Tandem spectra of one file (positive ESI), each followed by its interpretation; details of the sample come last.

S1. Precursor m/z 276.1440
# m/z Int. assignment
83.0499 84 C5H7O+
87.0447 232 C4H7O2+
95.0862 64 C7H11+
121.1016 66
129.0551 79 C6H9O3+
155.0704 999 C8H11O3+
167.1068 202 C10H15O2+
173.0812 157 C8H13O4+
216.1472 70
223.1328 219
241.1068 77 C12H17O5+ loss of H2O + NH3
241.1439 192
259.1176 834 C12H19O6+ loss of NH3
276.1431 152 precursor
What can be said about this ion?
Composition C12H22NO6+; not identified further. Observed at 415 s.

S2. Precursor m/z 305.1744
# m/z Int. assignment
81.0705 317 C6H9+
91.0547 275 C7H7+
93.0705 334 C7H9+
105.0704 308 C8H9+
107.0858 307 C8H11+
109.0651 292 C7H9O+
119.0859 298 C9H11+
121.0651 277 C8H9O+
121.1015 335
159.1169 281 C12H15+
269.1538 372 C18H21O2+ loss of 2 H2O
287.1283 323
287.1643 611 C18H23O3+ loss of H2O
305.1744 999 precursor
Annotation?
Composition C18H25O4+; not identified further. Observed at 411 s.

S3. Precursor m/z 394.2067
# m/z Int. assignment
83.0498 999 C5H7O+
87.0447 909 C4H7O2+
101.0602 678 C5H9O2+
105.0550 203 C4H9O3+
155.0704 451 C8H11O3+
169.0862 271 C9H13O3+
173.0811 307 C8H13O4+
187.0968 197 C9H15O4+
191.0915 220 C8H15O5+
205.1073 103 C9H17O5+
273.1327 139 C13H21O6+
359.1895 120
377.1540 105
377.2039 89
Annotation?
Ion C17H32NO9+, likely [M+NH4]+ of C17H28O9; structure open. Observed at 413 s.
Possible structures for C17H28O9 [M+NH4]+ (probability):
- CCC(O)CC(=O)OC(C)CC(=O)OC(C)CC(=O)OC(C)CC(=O)O (in silico) 0.09
- COC(=O)CC(C)OC(=O)CC(C)OC(=O)CC(C)OC(=O)CC(C)O (in silico) 0.03
- not listed 0.88

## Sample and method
Source given for the study: environmental samples
Instrument: Q Exactive
Sample: method: DDA acquisition, positive mode; material: seawater dissolved organic matter
Study: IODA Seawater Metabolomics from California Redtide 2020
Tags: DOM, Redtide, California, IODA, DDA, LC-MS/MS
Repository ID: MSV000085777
